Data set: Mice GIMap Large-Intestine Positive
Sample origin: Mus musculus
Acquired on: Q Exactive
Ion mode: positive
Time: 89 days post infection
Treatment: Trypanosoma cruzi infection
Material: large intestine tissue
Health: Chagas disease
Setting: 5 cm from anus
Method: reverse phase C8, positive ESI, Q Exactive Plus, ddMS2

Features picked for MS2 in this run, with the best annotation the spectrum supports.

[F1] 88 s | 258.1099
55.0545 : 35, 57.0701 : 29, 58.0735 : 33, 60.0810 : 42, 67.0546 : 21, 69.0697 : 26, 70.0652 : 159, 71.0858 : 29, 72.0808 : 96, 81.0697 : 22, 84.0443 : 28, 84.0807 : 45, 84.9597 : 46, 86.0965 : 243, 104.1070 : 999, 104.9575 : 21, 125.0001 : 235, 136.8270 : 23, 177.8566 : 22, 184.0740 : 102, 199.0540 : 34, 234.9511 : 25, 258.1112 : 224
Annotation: Formula C8H21NO6P, ion [M]+. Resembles Glycero-3-phosphocholine (O=P(O)(OCC[N+](C)(C)C)OCC(O)CO) but not peak for peak; possibly an isomer. (Glycerophospholipids).
Assigned peaks: 60.0810 = C3H10N+; 86.0965 = C5H12N+; 104.1070 = C5H14NO+; 125.0001 = C2H6O4P+; 184.0740 = C5H15NO4P+; 258.1112 = C8H21NO6P+ (precursor)

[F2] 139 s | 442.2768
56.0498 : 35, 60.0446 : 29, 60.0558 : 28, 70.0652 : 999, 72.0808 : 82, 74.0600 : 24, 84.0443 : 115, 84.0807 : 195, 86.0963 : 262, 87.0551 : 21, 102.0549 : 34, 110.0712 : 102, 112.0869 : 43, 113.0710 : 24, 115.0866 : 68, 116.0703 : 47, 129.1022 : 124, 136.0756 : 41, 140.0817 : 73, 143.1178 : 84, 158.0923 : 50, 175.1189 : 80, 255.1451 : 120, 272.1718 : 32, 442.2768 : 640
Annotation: C19H36N7O5+; most likely C19H35N7O5 as [M+H]+. No structure assigned. Likely class: Polypeptides. Estimated probability 0.98.
Assigned peaks: 70.0652 = C4H8N+; 72.0808 = C4H10N+; 84.0443 = C4H6NO+; 84.0807 = C5H10N+; 86.0963 = C5H12N+; 110.0712 = C5H8N3+; 112.0869 = C5H10N3+; 115.0866 = C5H11N2O+; 116.0703 = C5H10NO2+; 129.1022 = C6H13N2O+; 136.0756 = C8H10NO+; 140.0817 = C6H10N3O+; 143.1178 = C7H15N2O+; 158.0923 = C6H12N3O2+; 175.1189 = C6H15N4O2+; 255.1451 = C11H19N4O3+; 442.2768 = C19H36N7O5+ (precursor)

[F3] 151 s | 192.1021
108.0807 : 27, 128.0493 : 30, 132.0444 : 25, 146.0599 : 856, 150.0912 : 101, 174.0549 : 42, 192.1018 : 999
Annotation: The ion is C11H14NO2+. Estimated probability 0.93.
Assigned peaks: 146.0599 = C9H8NO+; 150.0912 = C9H12NO+; 192.1018 = C11H14NO2+ (precursor)

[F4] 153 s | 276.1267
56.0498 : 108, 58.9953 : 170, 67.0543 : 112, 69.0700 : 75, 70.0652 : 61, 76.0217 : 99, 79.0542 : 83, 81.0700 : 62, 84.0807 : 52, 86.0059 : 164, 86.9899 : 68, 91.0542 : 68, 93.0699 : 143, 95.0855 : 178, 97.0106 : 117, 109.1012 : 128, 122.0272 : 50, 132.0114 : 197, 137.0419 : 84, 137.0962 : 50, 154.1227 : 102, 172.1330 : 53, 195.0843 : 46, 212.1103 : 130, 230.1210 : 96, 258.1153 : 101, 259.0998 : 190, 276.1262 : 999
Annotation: The ion is C12H22NO4S+. Likely class: Carboxylic acids and derivatives. Estimated probability 0.99.
Assigned peaks: 56.0498 = C3H6N+; 58.9953 = C2H3S+; 67.0543 = C5H7+; 69.0700 = C5H9+; 70.0652 = C4H8N+; 76.0217 = C2H6NS+; 79.0542 = C6H7+; 81.0700 = C6H9+; 84.0807 = C5H10N+; 86.0059 = C3H4NS+; 86.9899 = C3H3OS+; 91.0542 = C7H7+; 93.0699 = C7H9+; 95.0855 = C7H11+; 97.0106 = C5H5S+; 109.1012 = C8H13+; 122.0272 = C3H8NO2S+; 132.0114 = C4H6NO2S+; 137.0419 = C8H9S+; 137.0962 = C9H13O+; 154.1227 = C9H16NO+; 172.1330 = C9H18NO2+; 195.0843 = C11H15OS+; 212.1103 = C11H18NOS+; 230.1210 = C11H20NO2S+; 258.1153 = C12H20NO3S+; 259.0998 = C12H19O4S+; 276.1262 = C12H22NO4S+ (precursor)

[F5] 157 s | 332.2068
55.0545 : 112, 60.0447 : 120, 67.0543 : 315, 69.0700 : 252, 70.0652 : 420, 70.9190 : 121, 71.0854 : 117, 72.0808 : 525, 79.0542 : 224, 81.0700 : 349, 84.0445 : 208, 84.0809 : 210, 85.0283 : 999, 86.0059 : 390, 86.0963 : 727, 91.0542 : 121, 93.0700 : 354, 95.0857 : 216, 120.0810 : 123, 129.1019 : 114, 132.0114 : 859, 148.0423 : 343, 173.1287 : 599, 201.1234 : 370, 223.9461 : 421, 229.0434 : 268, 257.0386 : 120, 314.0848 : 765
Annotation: Level 3: CAR 9:1;O2 | C16H29NO6 | [M+H]+.
Assigned peaks: 55.0545 = C4H7+; 60.0447 = C2H6NO+; 67.0543 = C5H7+; 69.0700 = C5H9+; 70.0652 = C4H8N+; 71.0854 = C5H11+; 72.0808 = C4H10N+; 79.0542 = C6H7+; 81.0700 = C6H9+; 84.0445 = C4H6NO+; 84.0809 = C5H10N+; 85.0283 = C4H5O2+; 86.0963 = C5H12N+; 91.0542 = C7H7+; 93.0700 = C7H9+; 95.0857 = C7H11+; 120.0810 = C8H10N+

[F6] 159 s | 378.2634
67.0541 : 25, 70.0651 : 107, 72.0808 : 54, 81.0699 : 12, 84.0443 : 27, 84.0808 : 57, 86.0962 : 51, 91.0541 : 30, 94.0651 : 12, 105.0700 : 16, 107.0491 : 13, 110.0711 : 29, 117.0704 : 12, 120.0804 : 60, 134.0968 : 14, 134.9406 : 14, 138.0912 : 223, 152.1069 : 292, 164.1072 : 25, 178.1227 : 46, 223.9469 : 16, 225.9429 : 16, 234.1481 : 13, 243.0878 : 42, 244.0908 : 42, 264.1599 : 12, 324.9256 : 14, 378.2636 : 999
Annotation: Ion formula probably C22H36NO4+. Estimated probability 0.74.
Assigned peaks: 67.0541 = C5H7+; 70.0651 = C4H8N+; 72.0808 = C4H10N+; 81.0699 = C6H9+; 84.0443 = C4H6NO+; 84.0808 = C5H10N+; 86.0962 = C5H12N+; 91.0541 = C7H7+; 105.0700 = C8H9+; 107.0491 = C7H7O+; 117.0704 = C9H9+; 120.0804 = C8H10N+; 134.0968 = C9H12N+; 138.0912 = C8H12NO+; 152.1069 = C9H14NO+; 164.1072 = C10H14NO+; 178.1227 = C11H16NO+; 234.1481 = C14H20NO2+; 264.1599 = C15H22NO3+; 378.2636 = C22H36NO4+ (precursor)

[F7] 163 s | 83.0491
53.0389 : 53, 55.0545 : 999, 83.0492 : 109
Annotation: The ion is C5H7O+. Estimated probability 1.00.
Assigned peaks: 53.0389 = C4H5+; 55.0545 = C4H7+; 83.0492 = C5H7O+ (precursor)

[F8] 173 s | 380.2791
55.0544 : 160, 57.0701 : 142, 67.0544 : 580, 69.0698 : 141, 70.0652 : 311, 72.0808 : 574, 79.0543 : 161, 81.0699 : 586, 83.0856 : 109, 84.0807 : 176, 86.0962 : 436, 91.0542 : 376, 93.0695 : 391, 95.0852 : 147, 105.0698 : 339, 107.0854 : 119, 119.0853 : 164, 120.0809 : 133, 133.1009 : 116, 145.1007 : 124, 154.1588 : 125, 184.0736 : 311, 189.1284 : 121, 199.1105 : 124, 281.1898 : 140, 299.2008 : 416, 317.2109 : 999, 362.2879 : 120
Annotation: Formula only (level 4): ion C22H38NO4+; adduct uncertain.
Assigned peaks: 55.0544 = C4H7+; 57.0701 = C4H9+; 67.0544 = C5H7+; 69.0698 = C5H9+; 70.0652 = C4H8N+; 72.0808 = C4H10N+; 79.0543 = C6H7+; 81.0699 = C6H9+; 83.0856 = C6H11+; 84.0807 = C5H10N+; 86.0962 = C5H12N+; 91.0542 = C7H7+; 93.0695 = C7H9+; 95.0852 = C7H11+; 105.0698 = C8H9+; 107.0854 = C8H11+; 119.0853 = C9H11+; 120.0809 = C8H10N+; 133.1009 = C10H13+; 145.1007 = C11H13+; 154.1588 = C10H20N+; 184.0736 = C9H12O4+•; 281.1898 = C20H25O+; 299.2008 = C20H27O2+; 317.2109 = C20H29O3+

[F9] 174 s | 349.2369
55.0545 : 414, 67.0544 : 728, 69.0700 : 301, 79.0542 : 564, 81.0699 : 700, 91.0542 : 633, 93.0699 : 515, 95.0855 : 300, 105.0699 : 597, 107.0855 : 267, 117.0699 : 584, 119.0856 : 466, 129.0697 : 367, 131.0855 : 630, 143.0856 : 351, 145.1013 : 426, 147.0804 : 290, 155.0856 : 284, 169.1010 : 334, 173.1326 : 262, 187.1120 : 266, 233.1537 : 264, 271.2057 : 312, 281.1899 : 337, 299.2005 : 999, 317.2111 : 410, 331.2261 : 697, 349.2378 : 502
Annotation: The ion is C21H33O4+. Estimated probability 1.00.
Assigned peaks: 55.0545 = C4H7+; 67.0544 = C5H7+; 69.0700 = C5H9+; 79.0542 = C6H7+; 81.0699 = C6H9+; 91.0542 = C7H7+; 93.0699 = C7H9+; 95.0855 = C7H11+; 105.0699 = C8H9+; 107.0855 = C8H11+; 117.0699 = C9H9+; 119.0856 = C9H11+; 129.0697 = C10H9+; 131.0855 = C10H11+; 143.0856 = C11H11+; 145.1013 = C11H13+; 147.0804 = C10H11O+; 155.0856 = C12H11+; 169.1010 = C13H13+; 173.1326 = C13H17+; 187.1120 = C13H15O+; 233.1537 = C15H21O2+; 271.2057 = C19H27O+; 281.1899 = C20H25O+; 299.2005 = C20H27O2+; 317.2111 = C20H29O3+; 331.2261 = C21H31O3+; 349.2378 = C21H33O4+ (precursor)

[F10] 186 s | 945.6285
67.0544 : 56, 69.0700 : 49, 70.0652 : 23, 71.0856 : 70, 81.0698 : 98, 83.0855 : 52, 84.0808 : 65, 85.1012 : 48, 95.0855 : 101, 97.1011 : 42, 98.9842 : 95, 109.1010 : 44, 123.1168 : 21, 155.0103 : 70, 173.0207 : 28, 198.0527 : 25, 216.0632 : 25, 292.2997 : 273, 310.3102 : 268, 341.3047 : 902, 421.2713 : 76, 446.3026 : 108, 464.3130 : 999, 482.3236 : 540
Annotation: The ion is C46H95N2O13P2+. Another ion of the same compound would help confirm this. Estimated probability 0.92.
Assigned peaks: 67.0544 = C5H7+; 69.0700 = C5H9+; 71.0856 = C5H11+; 81.0698 = C6H9+; 83.0855 = C6H11+; 84.0808 = C5H10N+; 85.1012 = C6H13+; 95.0855 = C7H11+; 97.1011 = C7H13+; 98.9842 = H4O4P+; 109.1010 = C8H13+; 155.0103 = C3H8O5P+; 292.2997 = C20H38N+; 310.3102 = C20H40NO+; 341.3047 = C21H41O3+; 421.2713 = C21H42O6P+; 446.3026 = C23H45NO5P+; 464.3130 = C23H47NO6P+; 482.3236 = C23H49NO7P+

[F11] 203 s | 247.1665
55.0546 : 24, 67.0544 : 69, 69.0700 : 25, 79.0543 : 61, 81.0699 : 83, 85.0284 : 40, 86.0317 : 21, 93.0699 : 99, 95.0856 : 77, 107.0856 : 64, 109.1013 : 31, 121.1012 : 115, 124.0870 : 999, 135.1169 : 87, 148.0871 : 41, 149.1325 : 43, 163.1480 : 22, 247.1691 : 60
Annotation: The ion is C12H19N6+. Estimated probability 0.98.
Assigned peaks: 67.0544 = C5H7+; 79.0543 = C6H7+; 81.0699 = C6H9+; 93.0699 = C7H9+; 95.0856 = C7H11+; 107.0856 = C8H11+; 124.0870 = C6H10N3+; 148.0871 = C8H10N3+; 247.1691 = C12H19N6+ (precursor)

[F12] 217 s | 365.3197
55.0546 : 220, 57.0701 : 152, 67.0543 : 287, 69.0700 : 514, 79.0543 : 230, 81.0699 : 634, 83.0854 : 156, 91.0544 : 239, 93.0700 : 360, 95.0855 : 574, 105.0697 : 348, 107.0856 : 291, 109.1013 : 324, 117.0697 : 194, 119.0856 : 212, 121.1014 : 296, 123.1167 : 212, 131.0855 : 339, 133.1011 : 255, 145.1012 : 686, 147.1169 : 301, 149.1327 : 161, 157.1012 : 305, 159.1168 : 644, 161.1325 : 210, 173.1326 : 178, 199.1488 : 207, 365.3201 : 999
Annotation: The ion is C27H41+. Likely class: Steroids and steroid derivatives. Estimated probability 0.99.
Assigned peaks: 55.0546 = C4H7+; 57.0701 = C4H9+; 67.0543 = C5H7+; 69.0700 = C5H9+; 79.0543 = C6H7+; 81.0699 = C6H9+; 83.0854 = C6H11+; 91.0544 = C7H7+; 93.0700 = C7H9+; 95.0855 = C7H11+; 105.0697 = C8H9+; 107.0856 = C8H11+; 109.1013 = C8H13+; 117.0697 = C9H9+; 119.0856 = C9H11+; 121.1014 = C9H13+; 123.1167 = C9H15+; 131.0855 = C10H11+; 133.1011 = C10H13+; 145.1012 = C11H13+; 147.1169 = C11H15+; 149.1327 = C11H17+; 157.1012 = C12H13+; 159.1168 = C12H15+; 161.1325 = C12H17+; 173.1326 = C13H17+; 199.1488 = C15H19+; 365.3201 = C27H41+ (precursor)
Candidates for C27H44O2 [M+H-2H2O]+, with the chance of each: 0.09 CC(C)=CCCC(C)C1CCC2C3C(O)C=C4CC(O)CCC4(C)C3CCC12C; 0.04 cholesta-5,7-dien-3beta,25-diol, CC(CCCC(C)(C)O)C1CCC2C3=CC=C4CC(O)CCC4(C)C3CCC21C; 0.87 not listed

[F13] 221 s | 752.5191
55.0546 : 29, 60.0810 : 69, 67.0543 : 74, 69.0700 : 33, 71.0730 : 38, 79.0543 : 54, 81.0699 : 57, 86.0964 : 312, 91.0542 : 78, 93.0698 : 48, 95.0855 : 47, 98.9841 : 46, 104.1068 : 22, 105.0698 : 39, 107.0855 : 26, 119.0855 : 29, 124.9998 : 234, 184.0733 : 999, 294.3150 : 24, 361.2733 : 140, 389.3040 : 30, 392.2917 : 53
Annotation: Lipid: PC 34:5 (C42H74NO8P, [M+H]+).
Assigned peaks: 60.0810 = C3H10N+; 67.0543 = C5H7+; 79.0543 = C6H7+; 81.0699 = C6H9+; 86.0964 = C5H12N+; 91.0542 = C7H7+; 93.0698 = C7H9+; 95.0855 = C7H11+; 98.9841 = H4O4P+; 124.9998 = C2H6O4P+; 184.0733 = C5H15NO4P+; 361.2733 = C23H37O3+; 392.2917 = C20H43NO4P+

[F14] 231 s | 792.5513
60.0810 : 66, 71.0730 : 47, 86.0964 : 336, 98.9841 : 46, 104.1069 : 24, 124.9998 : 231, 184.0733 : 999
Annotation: The ion is C45H79NO8P+. Likely class: Glycerophospholipids. Estimated probability 0.99.
Assigned peaks: 60.0810 = C3H10N+; 86.0964 = C5H12N+; 98.9841 = H4O4P+; 124.9998 = C2H6O4P+; 184.0733 = C5H15NO4P+
